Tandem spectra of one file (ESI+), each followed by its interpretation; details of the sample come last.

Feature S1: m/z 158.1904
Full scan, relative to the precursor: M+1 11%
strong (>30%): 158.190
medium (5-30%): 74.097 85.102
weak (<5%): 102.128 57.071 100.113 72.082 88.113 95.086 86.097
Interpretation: Composition C10H24N+; not identified further. Retention 23.2 min. Energy setting: 30.
Peaks: 158.190 precursor; 102.128 C6H16N+ (C4H8 lost); 100.113 C6H14N+ (C4H10 lost); 88.113 C5H14N+ (C5H10 lost); 85.102 C6H13+ (C4H11N lost); 74.097 C4H12N+ (C6H12 lost); 72.082 C4H10N+ (C6H14 lost); 57.071 C4H9+

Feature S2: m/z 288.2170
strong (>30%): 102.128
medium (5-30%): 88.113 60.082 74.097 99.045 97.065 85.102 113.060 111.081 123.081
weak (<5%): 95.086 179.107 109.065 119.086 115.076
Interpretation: Composition C15H30NO4+; not identified further. Retention 23.9 min. Energy setting: 30.
Peaks: 123.081 C8H11O+; 113.060 C6H9O2+; 111.081 C7H11O+; 99.045 C5H7O2+; 97.065 C6H9O+; 95.086 C7H11+; 85.102 C6H13+

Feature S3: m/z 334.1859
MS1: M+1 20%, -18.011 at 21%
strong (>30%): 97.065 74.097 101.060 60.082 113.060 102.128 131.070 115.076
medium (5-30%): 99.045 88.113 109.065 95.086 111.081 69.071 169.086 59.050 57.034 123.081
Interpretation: Composition C15H28NO7+; not identified further. Retention 24.1 min. Energy setting: 30.
Peaks: 169.086 C9H13O3+; 131.070 C6H11O3+; 123.081 C8H11O+; 115.076 C6H11O2+; 113.060 C6H9O2+; 111.081 C7H11O+; 109.065 C7H9O+; 101.060 C5H9O2+; 99.045 C5H7O2+; 97.065 C6H9O+; 95.086 C7H11+; 69.071 C5H9+; 59.050 C3H7O+; 57.034 C3H5O+

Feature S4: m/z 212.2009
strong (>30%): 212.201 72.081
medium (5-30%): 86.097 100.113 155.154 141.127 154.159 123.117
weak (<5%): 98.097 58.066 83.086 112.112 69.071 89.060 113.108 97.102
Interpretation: Composition C13H26NO+; not identified further. Retention 23.2 min. Energy setting: 30.
Peaks: 212.201 precursor; 154.159 C10H20N+ (C3H6O lost); 141.127 C9H17O+ (C4H9N lost); 123.117 C9H15+ (C4H11NO lost); 112.112 C7H14N+; 100.113 C6H14N+; 98.097 C6H12N+; 86.097 C5H12N+; 83.086 C6H11+; 72.081 C4H10N+; 69.071 C5H9+; 58.066 C3H8N+

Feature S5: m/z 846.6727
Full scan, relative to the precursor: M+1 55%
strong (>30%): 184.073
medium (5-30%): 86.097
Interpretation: Unknown. Retention 24.0 min. Energy setting: 30.

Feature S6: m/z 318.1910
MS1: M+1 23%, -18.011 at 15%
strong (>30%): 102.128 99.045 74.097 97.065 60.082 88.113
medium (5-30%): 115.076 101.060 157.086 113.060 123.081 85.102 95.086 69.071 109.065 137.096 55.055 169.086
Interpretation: Composition C15H28NO6+; not identified further. Retention 23.9 min. Energy setting: 30.
Peaks: 169.086 C9H13O3+; 157.086 C8H13O3+; 137.096 C9H13O+; 123.081 C8H11O+; 115.076 C6H11O2+; 113.060 C6H9O2+; 109.065 C7H9O+; 101.060 C5H9O2+; 99.045 C5H7O2+; 97.065 C6H9O+; 95.086 C7H11+; 85.102 C6H13+; 69.071 C5H9+; 55.055 C4H7+

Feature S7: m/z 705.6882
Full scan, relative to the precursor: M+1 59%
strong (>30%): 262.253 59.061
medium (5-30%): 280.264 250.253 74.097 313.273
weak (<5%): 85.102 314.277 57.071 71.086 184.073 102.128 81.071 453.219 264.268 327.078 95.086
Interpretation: No confident match or formula. Retention 23.2 min. Energy setting: 30.

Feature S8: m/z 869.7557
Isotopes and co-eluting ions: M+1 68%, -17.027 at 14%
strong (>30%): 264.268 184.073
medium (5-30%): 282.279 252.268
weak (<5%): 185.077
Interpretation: No confident match or formula. Retention 23.9 min. Energy setting: 30.

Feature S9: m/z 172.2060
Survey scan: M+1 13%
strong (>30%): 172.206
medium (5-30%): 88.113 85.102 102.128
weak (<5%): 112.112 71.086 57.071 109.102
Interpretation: Composition C11H26N+; not identified further. Likely class: Organonitrogen compounds. Retention 23.6 min. Energy setting: 30.
Peaks: 172.206 precursor; 102.128 C6H16N+ (C5H10 lost); 88.113 C5H14N+ (C6H12 lost); 85.102 C6H13+ (C5H13N lost); 71.086 C5H11+; 57.071 C4H9+

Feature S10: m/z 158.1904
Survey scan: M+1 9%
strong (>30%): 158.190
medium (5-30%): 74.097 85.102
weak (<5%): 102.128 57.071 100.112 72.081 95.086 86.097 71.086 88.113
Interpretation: C10H24N+; most likely C10H23N as [M+H]+. No structure assigned. Retention 23.7 min. Energy setting: 30.
Possible structures for C10H23N [M+H]+ (probability): N-butyl-3-methylpentan-2-amine, CCCCNC(C)C(C)CC (0.09); N-butan-2-yl-3-methylpentan-2-amine, CCC(C)NC(C)C(C)CC (0.08); none of these (0.83)
Peaks: 158.190 precursor; 102.128 C6H16N+ (C4H8 lost); 100.112 C6H14N+ (C4H10 lost); 86.097 C5H12N+ (C5H12 lost); 85.102 C6H13+ (C4H11N lost); 74.097 C4H12N+ (C6H12 lost); 72.081 C4H10N+ (C6H14 lost); 57.071 C4H9+

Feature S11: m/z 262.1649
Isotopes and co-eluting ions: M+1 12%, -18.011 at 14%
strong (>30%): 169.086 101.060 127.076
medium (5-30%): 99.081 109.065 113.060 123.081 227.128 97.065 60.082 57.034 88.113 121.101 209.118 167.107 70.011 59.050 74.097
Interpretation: C12H24NO5+; most likely C12H20O5 as [M+NH4]+. No structure assigned. Retention 23.5 min. Energy setting: 30.
Peaks: 227.128 C12H19O4+ (H2O + NH3 lost); 209.118 C12H17O3+ (2 H2O + NH3 lost); 169.086 C9H13O3+ (C3H11NO2 lost); 167.107 C10H15O2+ (C2H9NO3 lost); 127.076 C7H11O2+; 123.081 C8H11O+; 121.101 C9H13+; 113.060 C6H9O2+; 109.065 C7H9O+; 101.060 C5H9O2+; 99.081 C6H11O+; 97.065 C6H9O+; 59.050 C3H7O+; 57.034 C3H5O+

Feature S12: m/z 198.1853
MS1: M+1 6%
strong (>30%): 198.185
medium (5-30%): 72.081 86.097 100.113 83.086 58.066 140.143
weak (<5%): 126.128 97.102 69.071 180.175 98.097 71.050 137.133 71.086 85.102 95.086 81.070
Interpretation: C12H24NO+; most likely C12H23NO as [M+H]+. No structure assigned. Retention 23.7 min. Energy setting: 30.
Peaks: 198.185 precursor; 180.175 C12H22N+ (H2O lost); 140.143 C9H18N+ (C3H6O lost); 137.133 C10H17+ (C2H7NO lost); 126.128 C8H16N+ (C4H8O lost); 100.113 C6H14N+ (C6H10O lost); 98.097 C6H12N+; 97.102 C7H13+; 95.086 C7H11+; 86.097 C5H12N+; 85.102 C6H13+; 83.086 C6H11+; 81.070 C6H9+; 72.081 C4H10N+; 71.086 C5H11+; 71.050 C4H7O+; 69.071 C5H9+; 58.066 C3H8N+

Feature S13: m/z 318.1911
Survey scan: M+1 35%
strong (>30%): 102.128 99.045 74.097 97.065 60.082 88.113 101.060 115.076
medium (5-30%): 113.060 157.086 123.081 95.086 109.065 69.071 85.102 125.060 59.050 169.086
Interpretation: Composition C15H28NO6+; not identified further. Retention 23.4 min. Energy setting: 30.
Peaks: 169.086 C9H13O3+; 157.086 C8H13O3+; 125.060 C7H9O2+; 123.081 C8H11O+; 115.076 C6H11O2+; 113.060 C6H9O2+; 109.065 C7H9O+; 101.060 C5H9O2+; 99.045 C5H7O2+; 97.065 C6H9O+; 95.086 C7H11+; 85.102 C6H13+; 69.071 C5H9+; 59.050 C3H7O+

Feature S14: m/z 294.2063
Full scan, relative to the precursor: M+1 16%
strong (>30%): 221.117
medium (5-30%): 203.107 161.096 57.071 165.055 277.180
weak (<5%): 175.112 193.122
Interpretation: Composition C17H28NO3+; not identified further. Likely class: Benzene and substituted derivatives. Retention 23.7 min. Energy setting: 30.
Peaks: 277.180 C17H25O3+ (NH3 lost); 221.117 C13H17O3+ (C4H11N lost); 175.112 C12H15O+; 165.055 C9H9O3+; 161.096 C11H13O+; 57.071 C4H9+

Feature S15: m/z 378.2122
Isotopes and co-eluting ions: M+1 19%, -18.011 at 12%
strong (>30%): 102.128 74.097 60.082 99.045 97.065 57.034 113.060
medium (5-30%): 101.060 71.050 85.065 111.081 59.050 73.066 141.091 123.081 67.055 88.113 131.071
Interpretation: Composition C17H32NO8+; not identified further. Retention 23.6 min. Energy setting: 30.
Peaks: 141.091 C8H13O2+; 131.071 C6H11O3+; 123.081 C8H11O+; 113.060 C6H9O2+; 111.081 C7H11O+; 101.060 C5H9O2+; 99.045 C5H7O2+; 97.065 C6H9O+; 85.065 C5H9O+; 73.066 C4H9O+; 71.050 C4H7O+; 67.055 C5H7+; 59.050 C3H7O+; 57.034 C3H5O+

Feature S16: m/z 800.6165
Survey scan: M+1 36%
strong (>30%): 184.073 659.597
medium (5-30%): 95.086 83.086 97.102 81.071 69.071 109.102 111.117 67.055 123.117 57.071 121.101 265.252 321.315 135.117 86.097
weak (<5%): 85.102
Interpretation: Composition C45H87NO8P+; not identified further. Retention 23.5 min. Energy setting: 30.
Peaks: 659.597 C43H79O4+; 321.315 C22H41O+; 265.252 C18H33O+; 184.073 C5H15NO4P+; 135.117 C10H15+; 123.117 C9H15+; 121.101 C9H13+; 111.117 C8H15+; 109.102 C8H13+; 97.102 C7H13+; 95.086 C7H11+; 86.097 C5H12N+; 85.102 C6H13+; 83.086 C6H11+; 81.071 C6H9+; 69.071 C5H9+; 67.055 C5H7+; 57.071 C4H9+

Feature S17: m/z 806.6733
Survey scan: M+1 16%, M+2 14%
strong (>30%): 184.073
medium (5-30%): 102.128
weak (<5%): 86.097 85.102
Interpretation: Unknown. Retention 23.1 min. Energy setting: 30.

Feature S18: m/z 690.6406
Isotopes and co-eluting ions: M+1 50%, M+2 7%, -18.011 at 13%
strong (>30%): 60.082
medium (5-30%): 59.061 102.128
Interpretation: No confident match or formula. Retention 23.4 min. Energy setting: 30.

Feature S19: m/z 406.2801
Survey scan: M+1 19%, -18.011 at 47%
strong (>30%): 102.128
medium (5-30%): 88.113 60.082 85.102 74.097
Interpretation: Tentative composition C20H40NO7+. Another ion of the same compound would help confirm this. Retention 23.9 min. Energy setting: 30.
Peaks: 102.128 C6H16N+; 88.113 C5H14N+; 85.102 C6H13+; 74.097 C4H12N+; 60.082 C3H10N+

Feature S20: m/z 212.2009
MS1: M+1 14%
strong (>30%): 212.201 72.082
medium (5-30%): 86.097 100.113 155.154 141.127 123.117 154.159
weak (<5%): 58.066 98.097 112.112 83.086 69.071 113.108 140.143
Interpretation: Composition C13H26NO+; not identified further. Retention 23.8 min. Energy setting: 30.
Peaks: 212.201 precursor; 154.159 C10H20N+ (C3H6O lost); 141.127 C9H17O+ (C4H9N lost); 123.117 C9H15+ (C4H11NO lost); 112.112 C7H14N+; 100.113 C6H14N+; 98.097 C6H12N+; 86.097 C5H12N+; 83.086 C6H11+; 72.082 C4H10N+; 69.071 C5H9+; 58.066 C3H8N+

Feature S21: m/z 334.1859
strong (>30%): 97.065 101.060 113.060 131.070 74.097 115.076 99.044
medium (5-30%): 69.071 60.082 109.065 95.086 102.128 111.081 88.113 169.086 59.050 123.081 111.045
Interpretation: Composition C15H28NO7+; not identified further. Retention 23.6 min. Energy setting: 30.
Peaks: 169.086 C9H13O3+; 131.070 C6H11O3+; 123.081 C8H11O+; 115.076 C6H11O2+; 113.060 C6H9O2+; 111.081 C7H11O+; 111.045 C6H7O2+; 109.065 C7H9O+; 101.060 C5H9O2+; 99.044 C5H7O2+; 97.065 C6H9O+; 95.086 C7H11+; 69.071 C5H9+; 59.050 C3H7O+

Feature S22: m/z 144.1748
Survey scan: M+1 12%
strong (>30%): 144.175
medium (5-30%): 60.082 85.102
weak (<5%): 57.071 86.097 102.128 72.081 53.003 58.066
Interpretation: C9H22N+; most likely C9H21N as [M+H]+. No structure assigned. Retention 23.5 min. Energy setting: 30.
Peaks: 144.175 precursor; 102.128 C6H16N+ (C3H6 lost); 86.097 C5H12N+ (C4H10 lost); 85.102 C6H13+ (C3H9N lost); 72.081 C4H10N+ (C5H12 lost); 60.082 C3H10N+ (C6H12 lost); 57.071 C4H9+ (C5H13N lost)

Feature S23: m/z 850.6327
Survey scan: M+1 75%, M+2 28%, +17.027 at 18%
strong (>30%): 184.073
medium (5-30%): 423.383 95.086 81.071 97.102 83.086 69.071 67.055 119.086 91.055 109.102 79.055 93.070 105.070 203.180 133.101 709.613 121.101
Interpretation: Composition C49H89NO8P+; not identified further. Retention 23.4 min. Energy setting: 30.
Peaks: 709.613 C47H81O4+; 423.383 C27H51O3+; 203.180 C15H23+; 184.073 C5H15NO4P+; 133.101 C10H13+; 121.101 C9H13+; 119.086 C9H11+; 109.102 C8H13+; 105.070 C8H9+; 97.102 C7H13+; 95.086 C7H11+; 93.070 C7H9+; 91.055 C7H7+; 83.086 C6H11+; 81.071 C6H9+; 79.055 C6H7+; 69.071 C5H9+; 67.055 C5H7+

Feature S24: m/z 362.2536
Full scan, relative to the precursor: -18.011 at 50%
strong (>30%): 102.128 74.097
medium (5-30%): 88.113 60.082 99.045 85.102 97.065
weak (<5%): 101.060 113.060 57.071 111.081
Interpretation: Composition C18H36NO6+; not identified further. Retention 23.8 min. Energy setting: 30.
Peaks: 99.045 C5H7O2+; 97.065 C6H9O+; 85.102 C6H13+

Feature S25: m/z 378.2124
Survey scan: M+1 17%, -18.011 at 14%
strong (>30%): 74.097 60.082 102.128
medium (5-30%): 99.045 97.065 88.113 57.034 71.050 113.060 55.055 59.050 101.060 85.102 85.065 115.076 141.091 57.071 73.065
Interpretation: Composition C17H32NO8+; not identified further. Retention 24.1 min. Energy setting: 30.
Peaks: 141.091 C8H13O2+; 115.076 C6H11O2+; 113.060 C6H9O2+; 101.060 C5H9O2+; 99.045 C5H7O2+; 97.065 C6H9O+; 85.102 C6H13+; 85.065 C5H9O+; 73.065 C4H9O+; 71.050 C4H7O+; 59.050 C3H7O+; 57.071 C4H9+; 57.034 C3H5O+; 55.055 C4H7+

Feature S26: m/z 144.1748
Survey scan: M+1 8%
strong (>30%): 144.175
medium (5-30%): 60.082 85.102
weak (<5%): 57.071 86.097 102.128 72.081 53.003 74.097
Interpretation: C9H22N+; most likely C9H21N as [M+H]+. No structure assigned. Likely class: Organonitrogen compounds. Retention 24.0 min. Energy setting: 30.
Peaks: 144.175 precursor; 102.128 C6H16N+ (C3H6 lost); 86.097 C5H12N+ (C4H10 lost); 85.102 C6H13+ (C3H9N lost); 72.081 C4H10N+ (C5H12 lost); 60.082 C3H10N+ (C6H12 lost); 57.071 C4H9+ (C5H13N lost)

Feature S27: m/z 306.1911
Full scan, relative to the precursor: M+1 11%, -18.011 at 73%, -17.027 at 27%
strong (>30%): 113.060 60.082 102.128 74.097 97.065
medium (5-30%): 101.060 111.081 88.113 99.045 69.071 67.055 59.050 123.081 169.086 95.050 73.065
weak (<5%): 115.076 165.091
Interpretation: Composition C14H28NO6+; not identified further. Retention 23.4 min. Energy setting: 30.
Peaks: 165.091 C10H13O2+; 123.081 C8H11O+; 115.076 C6H11O2+; 113.060 C6H9O2+; 111.081 C7H11O+; 101.060 C5H9O2+; 99.045 C5H7O2+; 97.065 C6H9O+; 95.050 C6H7O+; 73.065 C4H9O+; 69.071 C5H9+; 67.055 C5H7+; 59.050 C3H7O+

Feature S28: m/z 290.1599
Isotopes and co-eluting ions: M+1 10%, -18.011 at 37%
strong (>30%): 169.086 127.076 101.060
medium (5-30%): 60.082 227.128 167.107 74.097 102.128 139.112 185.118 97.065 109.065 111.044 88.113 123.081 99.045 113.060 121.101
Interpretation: Composition C13H24NO6+; not identified further. Retention 23.5 min. Energy setting: 30.
Peaks: 227.128 C12H19O4+ (CH5NO2 lost); 185.118 C10H17O3+; 169.086 C9H13O3+; 167.107 C10H15O2+; 139.112 C9H15O+; 127.076 C7H11O2+; 123.081 C8H11O+; 121.101 C9H13+; 113.060 C6H9O2+; 111.044 C6H7O2+; 109.065 C7H9O+; 101.060 C5H9O2+; 99.045 C5H7O2+; 97.065 C6H9O+

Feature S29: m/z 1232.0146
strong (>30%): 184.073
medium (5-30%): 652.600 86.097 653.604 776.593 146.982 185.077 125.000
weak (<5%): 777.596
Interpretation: Not annotated. Retention 23.6 min. Energy setting: 30.

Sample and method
Organism or sample type: Homo sapiens
Instrument: Thermo Q Exactive Orbitrap
Preparation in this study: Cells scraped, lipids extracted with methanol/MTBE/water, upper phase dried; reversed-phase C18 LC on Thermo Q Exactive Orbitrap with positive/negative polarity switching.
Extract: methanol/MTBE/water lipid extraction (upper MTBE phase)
Strain: MiaPaCa-2
Material: pancreatic cancer cells
This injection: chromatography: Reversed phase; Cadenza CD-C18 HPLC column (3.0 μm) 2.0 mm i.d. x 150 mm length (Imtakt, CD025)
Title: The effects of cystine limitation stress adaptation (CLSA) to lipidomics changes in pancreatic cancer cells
